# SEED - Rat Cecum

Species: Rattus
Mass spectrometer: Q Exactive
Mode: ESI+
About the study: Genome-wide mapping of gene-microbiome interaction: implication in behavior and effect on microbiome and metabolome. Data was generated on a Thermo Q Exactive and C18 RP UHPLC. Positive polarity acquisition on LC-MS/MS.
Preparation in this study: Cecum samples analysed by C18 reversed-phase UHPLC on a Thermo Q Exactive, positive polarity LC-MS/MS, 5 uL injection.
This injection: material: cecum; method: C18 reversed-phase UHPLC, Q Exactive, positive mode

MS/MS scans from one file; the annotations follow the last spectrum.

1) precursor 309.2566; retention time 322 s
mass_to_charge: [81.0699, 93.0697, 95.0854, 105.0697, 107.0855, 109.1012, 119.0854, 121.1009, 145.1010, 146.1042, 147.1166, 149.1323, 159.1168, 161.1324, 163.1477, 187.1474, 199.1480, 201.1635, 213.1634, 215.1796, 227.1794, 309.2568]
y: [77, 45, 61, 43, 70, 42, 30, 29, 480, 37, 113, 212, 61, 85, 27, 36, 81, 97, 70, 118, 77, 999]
ion: ["C6H9+", "C7H9+", "C7H11+", "C8H9+", "C8H11+", "C8H13+", "C9H11+ (loss of C14H22)", "C9H13+ (loss of C14H20)", "C11H13+ (loss of C12H20)", null, "C11H15+ (loss of C12H18)", "C11H17+ (loss of C12H16)", "C12H15+ (loss of C11H18)", "C12H17+ (loss of C11H16)", "C12H19+ (loss of C11H14)", "C14H19+ (loss of C9H14)", "C15H19+ (loss of C8H14)", "C15H21+ (loss of C8H12)", "C16H21+ (loss of C7H12)", "C16H23+ (loss of C7H10)", "C17H23+ (loss of C6H10)", "C23H33+ (precursor)"]
2) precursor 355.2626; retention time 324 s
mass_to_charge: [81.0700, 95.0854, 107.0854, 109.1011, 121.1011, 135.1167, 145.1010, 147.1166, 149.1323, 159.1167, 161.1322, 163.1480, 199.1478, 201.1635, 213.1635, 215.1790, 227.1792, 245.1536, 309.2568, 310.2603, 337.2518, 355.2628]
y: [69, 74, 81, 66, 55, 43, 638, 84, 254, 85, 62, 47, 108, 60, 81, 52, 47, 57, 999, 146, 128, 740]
ion: ["C6H9+", "C7H11+", "C8H11+", "C8H13+", "C9H13+", "C10H15+", "C11H13+", "C11H15+", "C11H17+", "C12H15+ (loss of C12H20O2)", "C12H17+ (loss of C12H18O2)", "C12H19+ (loss of C12H16O2)", "C15H19+ (loss of C9H16O2)", "C15H21+ (loss of C9H14O2)", "C16H21+ (loss of C8H14O2)", "C16H23+ (loss of C8H12O2)", "C17H23+ (loss of C7H12O2)", "C16H21O2+ (loss of C8H14)", "C23H33+ (loss of CH2O2)", null, "C24H33O+ (loss of H2O)", "C24H35O2+ (precursor)"]
3) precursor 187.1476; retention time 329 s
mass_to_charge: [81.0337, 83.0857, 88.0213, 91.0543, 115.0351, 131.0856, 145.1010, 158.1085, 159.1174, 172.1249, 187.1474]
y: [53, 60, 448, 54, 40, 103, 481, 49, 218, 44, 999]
ion: [null, "C6H11+ (loss of C8H8)", null, "C7H7+ (loss of C7H12)", null, "C10H11+ (loss of C4H8)", "C11H13+ (loss of C3H6)", "C12H14+•", "C12H15+ (loss of C2H4)", null, "C14H19+ (precursor)"]
4) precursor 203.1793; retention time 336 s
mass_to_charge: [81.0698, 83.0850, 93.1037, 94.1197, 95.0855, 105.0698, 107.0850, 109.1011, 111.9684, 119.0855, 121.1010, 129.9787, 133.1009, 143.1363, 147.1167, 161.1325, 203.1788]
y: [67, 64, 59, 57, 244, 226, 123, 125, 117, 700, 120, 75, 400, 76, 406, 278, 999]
ion: ["C6H9+ (loss of C9H14)", "C6H11+ (loss of C9H12)", null, null, "C7H11+ (loss of C8H12)", "C8H9+ (loss of C7H14)", "C8H11+ (loss of C7H12)", "C8H13+ (loss of C7H10)", null, "C9H11+ (loss of C6H12)", "C9H13+ (loss of C6H10)", null, "C10H13+ (loss of C5H10)", null, "C11H15+ (loss of C4H8)", "C12H17+ (loss of C3H6)", "C15H23+ (precursor)"]
5) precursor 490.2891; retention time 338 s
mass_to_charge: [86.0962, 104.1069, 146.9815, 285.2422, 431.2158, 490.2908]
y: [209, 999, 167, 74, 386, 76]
ion: ["C5H12N+", "C5H14NO+", "C2H5NaO4P+", "C17H33O3+", "C19H37NaO7P+ (loss of C3H9N)", "C22H46NNaO7P+ (precursor)"]
6) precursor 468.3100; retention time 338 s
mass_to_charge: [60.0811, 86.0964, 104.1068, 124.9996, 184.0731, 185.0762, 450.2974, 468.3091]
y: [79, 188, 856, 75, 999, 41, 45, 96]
ion: ["C3H10N+", "C5H12N+", "C5H14NO+", "C2H6O4P+", "C5H15NO4P+", null, "C22H45NO6P+ (loss of H2O)", "C22H47NO7P+ (precursor)"]
7) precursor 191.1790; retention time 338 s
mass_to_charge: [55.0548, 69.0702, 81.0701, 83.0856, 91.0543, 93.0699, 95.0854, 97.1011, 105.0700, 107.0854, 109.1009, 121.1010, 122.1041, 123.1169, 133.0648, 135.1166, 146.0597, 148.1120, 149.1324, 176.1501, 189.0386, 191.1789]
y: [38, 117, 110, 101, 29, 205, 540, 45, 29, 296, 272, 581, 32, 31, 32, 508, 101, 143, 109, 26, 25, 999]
ion: ["C4H7+ (loss of C10H16)", "C5H9+ (loss of C9H14)", "C6H9+ (loss of C8H14)", "C6H11+ (loss of C8H12)", "C7H7+ (loss of C7H16)", "C7H9+ (loss of C7H14)", "C7H11+ (loss of C7H12)", "C7H13+ (loss of C7H10)", "C8H9+ (loss of C6H14)", "C8H11+ (loss of C6H12)", "C8H13+ (loss of C6H10)", "C9H13+ (loss of C5H10)", null, "C9H15+ (loss of C5H8)", null, "C10H15+ (loss of C4H8)", null, null, "C11H17+ (loss of C3H6)", null, null, "C14H23+ (precursor)"]
8) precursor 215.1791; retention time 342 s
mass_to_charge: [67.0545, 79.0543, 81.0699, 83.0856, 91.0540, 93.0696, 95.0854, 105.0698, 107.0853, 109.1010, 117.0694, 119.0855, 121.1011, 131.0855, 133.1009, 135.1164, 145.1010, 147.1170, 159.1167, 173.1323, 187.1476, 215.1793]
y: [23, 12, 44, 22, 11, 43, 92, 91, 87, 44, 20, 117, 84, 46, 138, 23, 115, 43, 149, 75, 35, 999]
ion: ["C5H7+ (loss of C11H16)", "C6H7+ (loss of C10H16)", "C6H9+ (loss of C10H14)", "C6H11+ (loss of C10H12)", "C7H7+ (loss of C9H16)", "C7H9+ (loss of C9H14)", "C7H11+ (loss of C9H12)", "C8H9+ (loss of C8H14)", "C8H11+ (loss of C8H12)", "C8H13+ (loss of C8H10)", "C9H9+ (loss of C7H14)", "C9H11+ (loss of C7H12)", "C9H13+ (loss of C7H10)", "C10H11+ (loss of C6H12)", "C10H13+ (loss of C6H10)", "C10H15+ (loss of C6H8)", "C11H13+ (loss of C5H10)", "C11H15+ (loss of C5H8)", "C12H15+ (loss of C4H8)", "C13H17+ (loss of C3H6)", "C14H19+ (loss of C2H4)", "C16H23+ (precursor)"]
9) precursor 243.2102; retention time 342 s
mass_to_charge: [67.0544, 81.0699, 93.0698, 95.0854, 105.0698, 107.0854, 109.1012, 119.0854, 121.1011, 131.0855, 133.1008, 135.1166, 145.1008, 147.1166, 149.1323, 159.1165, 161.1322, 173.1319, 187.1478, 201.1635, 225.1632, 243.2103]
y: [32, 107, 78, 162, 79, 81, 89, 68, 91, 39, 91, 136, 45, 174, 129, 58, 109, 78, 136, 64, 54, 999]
ion: ["C5H7+ (loss of C13H20)", "C6H9+ (loss of C12H18)", "C7H9+ (loss of C11H18)", "C7H11+ (loss of C11H16)", "C8H9+ (loss of C10H18)", "C8H11+ (loss of C10H16)", "C8H13+ (loss of C10H14)", "C9H11+ (loss of C9H16)", "C9H13+ (loss of C9H14)", "C10H11+ (loss of C8H16)", "C10H13+ (loss of C8H14)", "C10H15+ (loss of C8H12)", "C11H13+ (loss of C7H14)", "C11H15+ (loss of C7H12)", "C11H17+ (loss of C7H10)", "C12H15+ (loss of C6H12)", "C12H17+ (loss of C6H10)", "C13H17+ (loss of C5H10)", "C14H19+ (loss of C4H8)", "C15H21+ (loss of C3H6)", null, "C18H27+ (precursor)"]
10) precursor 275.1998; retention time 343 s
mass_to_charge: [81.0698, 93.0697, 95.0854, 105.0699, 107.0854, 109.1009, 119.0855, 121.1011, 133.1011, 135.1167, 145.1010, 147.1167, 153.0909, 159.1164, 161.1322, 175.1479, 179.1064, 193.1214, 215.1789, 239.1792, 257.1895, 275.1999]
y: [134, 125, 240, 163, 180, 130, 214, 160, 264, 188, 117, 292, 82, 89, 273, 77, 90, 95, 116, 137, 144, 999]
ion: ["C6H9+ (loss of C12H18O2)", "C7H9+ (loss of C11H18O2)", "C7H11+ (loss of C11H16O2)", "C8H9+ (loss of C10H18O2)", "C8H11+ (loss of C10H16O2)", "C8H13+ (loss of C10H14O2)", "C9H11+ (loss of C9H16O2)", "C9H13+ (loss of C9H14O2)", "C10H13+ (loss of C8H14O2)", "C10H15+ (loss of C8H12O2)", "C11H13+ (loss of C7H14O2)", "C11H15+ (loss of C7H12O2)", "C9H13O2+ (loss of C9H14)", "C12H15+ (loss of C6H12O2)", "C12H17+ (loss of C6H10O2)", "C13H19+ (loss of C5H8O2)", "C11H15O2+ (loss of C7H12)", "C12H17O2+ (loss of C6H10)", "C16H23+ (loss of C2H4O2)", "C18H23+ (loss of 2 H2O)", "C18H25O+ (loss of H2O)", "C18H27O2+ (precursor)"]
11) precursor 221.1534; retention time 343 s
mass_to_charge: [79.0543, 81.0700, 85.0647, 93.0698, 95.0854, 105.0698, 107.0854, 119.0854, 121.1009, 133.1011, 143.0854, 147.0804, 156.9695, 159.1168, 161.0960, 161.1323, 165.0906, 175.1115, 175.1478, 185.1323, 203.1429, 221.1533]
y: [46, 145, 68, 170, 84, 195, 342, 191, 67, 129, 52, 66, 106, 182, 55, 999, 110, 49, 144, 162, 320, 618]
ion: ["C6H7+ (loss of C8H14O2)", "C6H9+ (loss of C8H12O2)", "C5H9O+ (loss of C9H12O)", "C7H9+ (loss of C7H12O2)", "C7H11+ (loss of C7H10O2)", "C8H9+ (loss of C6H12O2)", "C8H11+ (loss of C6H10O2)", "C9H11+ (loss of C5H10O2)", "C9H13+ (loss of C5H8O2)", "C10H13+ (loss of C4H8O2)", "C11H11+ (loss of C3H10O2)", "C10H11O+ (loss of C4H10O)", null, "C12H15+ (loss of C2H6O2)", "C11H13O+ (loss of C3H8O)", "C12H17+ (loss of C2H4O2)", "C10H13O2+ (loss of C4H8)", "C12H15O+ (loss of C2H6O)", "C13H19+ (loss of CH2O2)", "C14H17+ (loss of 2 H2O)", "C14H19O+ (loss of H2O)", "C14H21O2+ (precursor)"]
12) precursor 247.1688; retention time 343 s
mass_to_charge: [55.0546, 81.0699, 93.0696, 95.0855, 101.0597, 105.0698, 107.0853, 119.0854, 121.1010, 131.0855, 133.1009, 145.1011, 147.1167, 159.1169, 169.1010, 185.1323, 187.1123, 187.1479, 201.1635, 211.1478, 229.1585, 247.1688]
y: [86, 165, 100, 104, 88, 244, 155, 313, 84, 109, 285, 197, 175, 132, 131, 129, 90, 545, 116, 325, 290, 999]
ion: ["C4H7+ (loss of C12H16O2)", "C6H9+ (loss of C10H14O2)", "C7H9+ (loss of C9H14O2)", "C7H11+ (loss of C9H12O2)", "C5H9O2+ (loss of C11H14)", "C8H9+ (loss of C8H14O2)", "C8H11+ (loss of C8H12O2)", "C9H11+ (loss of C7H12O2)", "C9H13+ (loss of C7H10O2)", "C10H11+ (loss of C6H12O2)", "C10H13+ (loss of C6H10O2)", "C11H13+ (loss of C5H10O2)", "C11H15+ (loss of C5H8O2)", "C12H15+ (loss of C4H8O2)", "C13H13+ (loss of C3H10O2)", "C14H17+ (loss of C2H6O2)", "C13H15O+ (loss of C3H8O)", "C14H19+ (loss of C2H4O2)", "C15H21+ (loss of CH2O2)", "C16H19+ (loss of 2 H2O)", "C16H21O+ (loss of H2O)", "C16H23O2+ (precursor)"]
13) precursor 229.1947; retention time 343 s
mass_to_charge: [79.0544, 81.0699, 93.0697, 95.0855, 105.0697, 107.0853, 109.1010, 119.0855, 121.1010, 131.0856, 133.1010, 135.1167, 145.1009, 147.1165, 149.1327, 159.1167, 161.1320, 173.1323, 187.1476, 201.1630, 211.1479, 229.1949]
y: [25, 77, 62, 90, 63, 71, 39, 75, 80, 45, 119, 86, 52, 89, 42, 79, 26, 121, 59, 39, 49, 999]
ion: ["C6H7+ (loss of C11H18)", "C6H9+ (loss of C11H16)", "C7H9+ (loss of C10H16)", "C7H11+ (loss of C10H14)", "C8H9+ (loss of C9H16)", "C8H11+ (loss of C9H14)", "C8H13+ (loss of C9H12)", "C9H11+ (loss of C8H14)", "C9H13+ (loss of C8H12)", "C10H11+ (loss of C7H14)", "C10H13+ (loss of C7H12)", "C10H15+ (loss of C7H10)", "C11H13+ (loss of C6H12)", "C11H15+ (loss of C6H10)", "C11H17+ (loss of C6H8)", "C12H15+ (loss of C5H10)", "C12H17+ (loss of C5H8)", "C13H17+ (loss of C4H8)", "C14H19+ (loss of C3H6)", "C15H21+ (loss of C2H4)", null, "C17H25+ (precursor)"]
14) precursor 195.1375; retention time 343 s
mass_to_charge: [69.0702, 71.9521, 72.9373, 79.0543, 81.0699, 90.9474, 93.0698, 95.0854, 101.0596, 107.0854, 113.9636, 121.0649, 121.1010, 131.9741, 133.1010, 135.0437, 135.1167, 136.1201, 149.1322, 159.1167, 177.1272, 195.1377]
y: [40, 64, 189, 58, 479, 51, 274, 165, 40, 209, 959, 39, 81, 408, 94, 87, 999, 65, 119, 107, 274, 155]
ion: [null, null, null, "C6H7+ (loss of C6H12O2)", "C6H9+ (loss of C6H10O2)", null, "C7H9+ (loss of C5H10O2)", "C7H11+ (loss of C5H8O2)", null, "C8H11+ (loss of C4H8O2)", null, null, "C9H13+ (loss of C3H6O2)", null, "C10H13+ (loss of C2H6O2)", null, "C10H15+ (loss of C2H4O2)", null, "C11H17+ (loss of CH2O2)", "C12H15+ (loss of 2 H2O)", "C12H17O+ (loss of H2O)", "C12H19O2+ (precursor)"]
15) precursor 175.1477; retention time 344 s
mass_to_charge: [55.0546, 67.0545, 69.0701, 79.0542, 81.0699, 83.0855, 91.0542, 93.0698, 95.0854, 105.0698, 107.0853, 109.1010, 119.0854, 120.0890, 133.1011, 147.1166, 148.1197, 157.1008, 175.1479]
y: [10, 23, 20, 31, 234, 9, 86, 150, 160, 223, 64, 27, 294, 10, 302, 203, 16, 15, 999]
ion: [null, "C5H7+ (loss of C8H12)", "C5H9+ (loss of C8H10)", "C6H7+ (loss of C7H12)", "C6H9+ (loss of C7H10)", null, "C7H7+ (loss of C6H12)", "C7H9+ (loss of C6H10)", "C7H11+ (loss of C6H8)", "C8H9+ (loss of C5H10)", "C8H11+ (loss of C5H8)", "C8H13+ (loss of C5H6)", "C9H11+ (loss of C4H8)", null, "C10H13+ (loss of C3H6)", "C11H15+ (loss of C2H4)", null, null, "C13H19+ (precursor)"]
16) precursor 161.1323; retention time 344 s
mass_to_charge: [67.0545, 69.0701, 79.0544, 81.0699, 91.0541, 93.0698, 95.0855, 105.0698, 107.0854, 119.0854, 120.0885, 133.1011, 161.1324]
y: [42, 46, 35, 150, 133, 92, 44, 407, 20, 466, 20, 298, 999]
ion: ["C5H7+ (loss of C7H10)", "C5H9+ (loss of C7H8)", "C6H7+ (loss of C6H10)", "C6H9+ (loss of C6H8)", "C7H7+ (loss of C5H10)", "C7H9+ (loss of C5H8)", "C7H11+ (loss of C5H6)", "C8H9+ (loss of C4H8)", "C8H11+ (loss of C4H6)", "C9H11+ (loss of C3H6)", null, "C10H13+ (loss of C2H4)", "C12H17+ (precursor)"]
17) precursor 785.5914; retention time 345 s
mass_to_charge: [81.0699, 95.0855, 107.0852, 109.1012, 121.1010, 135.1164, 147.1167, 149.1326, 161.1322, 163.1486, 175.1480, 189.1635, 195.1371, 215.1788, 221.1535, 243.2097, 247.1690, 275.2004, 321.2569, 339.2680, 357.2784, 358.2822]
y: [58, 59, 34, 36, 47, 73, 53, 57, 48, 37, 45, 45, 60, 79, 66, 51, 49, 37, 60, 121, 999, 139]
ion: ["C6H9+", "C7H11+", null, null, "C9H13+", "C10H15+", "C11H15+", "C11H17+", "C12H17+", null, "C13H19+", "C14H21+", "C12H19O2+", "C16H23+", "C14H21O2+", "C18H27+", "C16H23O2+", null, "C24H33+", "C24H35O+", "C24H37O2+", null]
18) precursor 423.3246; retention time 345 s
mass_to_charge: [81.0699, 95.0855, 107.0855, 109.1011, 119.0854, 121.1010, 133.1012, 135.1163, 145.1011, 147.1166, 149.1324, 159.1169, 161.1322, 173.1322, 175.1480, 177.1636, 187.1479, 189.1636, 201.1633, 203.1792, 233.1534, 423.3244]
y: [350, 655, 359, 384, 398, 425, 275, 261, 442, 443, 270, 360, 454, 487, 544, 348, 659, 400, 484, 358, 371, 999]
ion: ["C6H9+", "C7H11+", "C8H11+", "C8H13+", "C9H11+", "C9H13+", "C10H13+", "C10H15+", "C11H13+", "C11H15+", "C11H17+", "C12H15+", "C12H17+", "C13H17+", "C13H19+", "C13H21+", "C14H19+", "C14H21+", "C15H21+", "C15H23+", "C15H21O2+ (loss of C14H22)", "C29H43O2+ (precursor)"]
19) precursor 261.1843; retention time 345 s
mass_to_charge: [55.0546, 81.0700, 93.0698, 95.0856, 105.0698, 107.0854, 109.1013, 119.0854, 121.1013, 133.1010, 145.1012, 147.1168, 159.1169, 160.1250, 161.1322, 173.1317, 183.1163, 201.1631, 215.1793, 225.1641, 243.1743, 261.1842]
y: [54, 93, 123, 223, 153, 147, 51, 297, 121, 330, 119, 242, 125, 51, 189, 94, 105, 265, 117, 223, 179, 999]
ion: ["C4H7+", "C6H9+ (loss of C11H16O2)", "C7H9+ (loss of C10H16O2)", "C7H11+ (loss of C10H14O2)", "C8H9+ (loss of C9H16O2)", "C8H11+ (loss of C9H14O2)", "C8H13+ (loss of C9H12O2)", "C9H11+ (loss of C8H14O2)", "C9H13+ (loss of C8H12O2)", "C10H13+ (loss of C7H12O2)", "C11H13+ (loss of C6H12O2)", "C11H15+ (loss of C6H10O2)", "C12H15+ (loss of C5H10O2)", "C12H16+•", "C12H17+ (loss of C5H8O2)", "C13H17+ (loss of C4H8O2)", "C14H15+ (loss of C3H10O2)", "C15H21+ (loss of C2H4O2)", "C16H23+ (loss of CH2O2)", "C17H21+ (loss of 2 H2O)", "C17H23O+ (loss of H2O)", "C17H25O2+ (precursor)"]
20) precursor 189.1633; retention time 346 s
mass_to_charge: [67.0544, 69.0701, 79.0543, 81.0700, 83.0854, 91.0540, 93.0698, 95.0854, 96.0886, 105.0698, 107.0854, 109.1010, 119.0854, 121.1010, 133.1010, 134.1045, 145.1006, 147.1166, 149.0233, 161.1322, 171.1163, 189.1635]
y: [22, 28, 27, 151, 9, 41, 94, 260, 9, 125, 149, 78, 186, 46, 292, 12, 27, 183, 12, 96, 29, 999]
ion: ["C5H7+ (loss of C9H14)", "C5H9+ (loss of C9H12)", "C6H7+ (loss of C8H14)", "C6H9+ (loss of C8H12)", null, "C7H7+ (loss of C7H14)", "C7H9+ (loss of C7H12)", "C7H11+ (loss of C7H10)", null, "C8H9+ (loss of C6H12)", "C8H11+ (loss of C6H10)", "C8H13+ (loss of C6H8)", "C9H11+ (loss of C5H10)", "C9H13+ (loss of C5H8)", "C10H13+ (loss of C4H8)", null, "C11H13+ (loss of C3H8)", "C11H15+ (loss of C3H6)", null, "C12H17+ (loss of C2H4)", null, "C14H21+ (precursor)"]
21) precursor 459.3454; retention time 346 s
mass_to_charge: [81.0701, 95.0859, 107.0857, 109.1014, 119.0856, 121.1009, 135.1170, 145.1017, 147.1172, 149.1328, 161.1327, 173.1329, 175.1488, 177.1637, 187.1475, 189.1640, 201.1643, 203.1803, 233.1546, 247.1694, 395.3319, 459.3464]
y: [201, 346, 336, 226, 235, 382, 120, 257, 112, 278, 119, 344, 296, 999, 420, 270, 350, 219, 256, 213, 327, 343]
ion: ["C6H9+", "C7H11+", "C8H11+", "C8H13+", "C9H11+", "C9H13+", "C10H15+", "C11H13+", "C11H15+", "C11H17+", "C12H17+", "C13H17+", "C13H19+", "C13H21+", "C14H19+", "C14H21+", "C15H21+", null, null, "C16H23O2+", "C28H43O+ (loss of CH2O2 + H2O)", "C29H47O4+ (precursor)"]
22) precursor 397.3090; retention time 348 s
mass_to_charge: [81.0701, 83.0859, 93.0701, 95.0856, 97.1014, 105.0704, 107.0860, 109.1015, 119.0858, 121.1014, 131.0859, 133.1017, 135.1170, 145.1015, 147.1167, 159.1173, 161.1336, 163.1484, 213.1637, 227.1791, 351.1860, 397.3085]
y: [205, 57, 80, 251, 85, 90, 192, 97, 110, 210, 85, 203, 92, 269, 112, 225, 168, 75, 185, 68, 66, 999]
ion: ["C6H9+", "C6H11+", "C7H9+", "C7H11+", "C7H13+", "C8H9+", "C8H11+", "C8H13+", "C9H11+", "C9H13+", "C10H11+", "C10H13+", "C10H15+", "C11H13+", "C11H15+", "C12H15+", null, "C12H19+", "C16H21+ (loss of C11H20O2)", "C17H23+ (loss of C10H18O2)", null, "C27H41O2+ (precursor)"]
23) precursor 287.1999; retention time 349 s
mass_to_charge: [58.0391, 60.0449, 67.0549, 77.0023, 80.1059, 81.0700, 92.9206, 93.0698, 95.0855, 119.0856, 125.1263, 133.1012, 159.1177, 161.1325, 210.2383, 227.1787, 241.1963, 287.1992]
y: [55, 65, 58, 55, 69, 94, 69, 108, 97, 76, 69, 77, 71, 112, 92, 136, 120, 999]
ion: [null, null, "C5H7+", null, null, "C6H9+", null, "C7H9+ (loss of C12H18O2)", "C7H11+ (loss of C12H16O2)", "C9H11+ (loss of C10H16O2)", null, "C10H13+ (loss of C9H14O2)", null, "C12H17+ (loss of C7H10O2)", null, "C17H23+ (loss of C2H4O2)", null, "C19H27O2+ (precursor)"]
24) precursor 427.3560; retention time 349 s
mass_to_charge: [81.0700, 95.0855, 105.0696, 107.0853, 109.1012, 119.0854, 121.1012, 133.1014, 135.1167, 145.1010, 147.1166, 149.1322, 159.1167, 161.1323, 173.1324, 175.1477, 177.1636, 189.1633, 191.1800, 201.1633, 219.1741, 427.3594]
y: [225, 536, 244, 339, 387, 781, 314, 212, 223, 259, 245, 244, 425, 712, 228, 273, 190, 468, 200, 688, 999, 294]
ion: ["C6H9+", "C7H11+", "C8H9+", "C8H11+", "C8H13+", "C9H11+", "C9H13+", "C10H13+", "C10H15+", "C11H13+", "C11H15+", "C11H17+", "C12H15+", "C12H17+", "C13H17+", "C13H19+", "C13H21+", "C14H21+", "C14H23+", "C15H21+", "C15H23O+", "C29H47O2+ (precursor)"]
25) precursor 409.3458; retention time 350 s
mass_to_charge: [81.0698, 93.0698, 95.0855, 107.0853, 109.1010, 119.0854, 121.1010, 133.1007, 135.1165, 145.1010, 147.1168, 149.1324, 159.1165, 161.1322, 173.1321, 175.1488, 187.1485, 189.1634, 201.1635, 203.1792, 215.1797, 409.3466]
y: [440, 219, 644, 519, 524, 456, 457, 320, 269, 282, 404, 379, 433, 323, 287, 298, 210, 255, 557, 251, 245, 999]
ion: ["C6H9+", "C7H9+", "C7H11+", "C8H11+", "C8H13+", "C9H11+", "C9H13+", "C10H13+", "C10H15+", "C11H13+", "C11H15+", "C11H17+", "C12H15+", "C12H17+", "C13H17+", "C13H19+", "C14H19+", "C14H21+", "C15H21+", "C15H23+", "C16H23+ (loss of C13H22O)", "C29H45O+ (precursor)"]

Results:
1 (309.2566): The ion is C23H33+. May be an in-source fragment. Confidence 0.97.
2 (355.2626): The ion is C24H35O2+. Class: Steroids and steroid derivatives. Confidence 1.00.
3 (187.1476): The ion is C14H19+. Confidence 1.00.
4 (203.1793): The ion is C15H23+.
5 (490.2891): LPC 14:0, C22H46NO7P, [M+Na]+ (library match).
6 (468.3100): Fragments are those of a lysophosphatidylcholine. Mass fits LPC 14:0, C22H46NO7P, as [M+H]+.
7 (191.1790): The ion is C14H23+.
8 (215.1791): The ion is C16H23+.
9 (243.2102): The ion is C18H27+.
10 (275.1998): The ion is C18H27O2+. Class: Fatty Acyls.
11 (221.1534): The ion is C14H21O2+. Confidence 1.00.
12 (247.1688): The ion is C16H23O2+. May be an in-source fragment.
13 (229.1947): The ion is C17H25+. Confidence 0.99.
14 (195.1375): Ion C12H19O2+, likely [M+H]+ of C12H18O2; structure open. Class: Lactones. Confidence 0.96.
15 (175.1477): The ion is C13H19+.
16 (161.1323): The ion is C12H17+. Confidence 0.99.
17 (785.5914): The ion is C48H81O8+. Class: Steroids and steroid derivatives.
Structure candidates for C24H40O4 [2M+H]+, most likely first: Deoxycholic acid, CC(CCC(=O)O)C1CCC2C3CCC4CC(O)CCC4(C)C3CC(O)C12C: 30%; ChenoDeoxyCholic acid, CC(CCC(=O)O)C1CCC2C3C(O)CC4CC(O)CCC4(C)C3CCC12C: 13%; Hyodeoxycholic acid, CC(CCC(=O)O)C1CCC2C3CC(O)C4CC(O)CCC4(C)C3CCC12C: 5%; CC(CCC(=O)O)C1CCC2C3CCC4CC(O)CCC4(C)C3C(O)CC12C: 4%; 1beta,3alpha-Dihydroxy-5beta-cholan-24-oic Acid, CC(CCC(=O)O)C1CCC2C3CCC4CC(O)CC(O)C4(C)C3CCC12C: 3%; none of these: 45%
18 (423.3246): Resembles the [M+H-H2O]+ spectrum of Ursolic acid (CC1CCC2(C(=O)O)CCC3(C)C(=CCC4C5(C)CCC(O)C(C)(C)C5CCC43C)C2C1C, m/z 439.3571); the precursor differs by -CH4. 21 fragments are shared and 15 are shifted. Ion formula C29H43O2+. The formula is firmer than the structure.
19 (261.1843): The ion is C17H25O2+. May be an in-source fragment. Confidence 1.00.
20 (189.1633): The ion is C14H21+.
21 (459.3454): Ion C29H47O4+, likely [M+H]+ of C29H46O4; structure open. Class: Prenol lipids.
22 (397.3090): The ion is C27H41O2+. Class: Steroids and steroid derivatives. Confidence 1.00.
23 (287.1999): The ion is C19H27O2+. Confidence 0.91.
Structure candidates for C19H26O2 [M+H]+, most likely first: CC12CCC3C(C4CC4C4=CCCCC43C)C1COC2=O: 4%; CC1=CC2=CCC3C4COC(=O)C4(C)CCC3C2(C)CC1: 3%; CC1=C2C=CCCC2(C)C2CCC3(C)C(=O)OCC3C2C1: 3%; CC(C=CC1=C(C)CCCC1C)=CC=CC(C)=CC(=O)O: 3%; none of these: 87%
24 (427.3560): The ion is C29H47O2+.
25 (409.3458): The ion is C29H45O+.
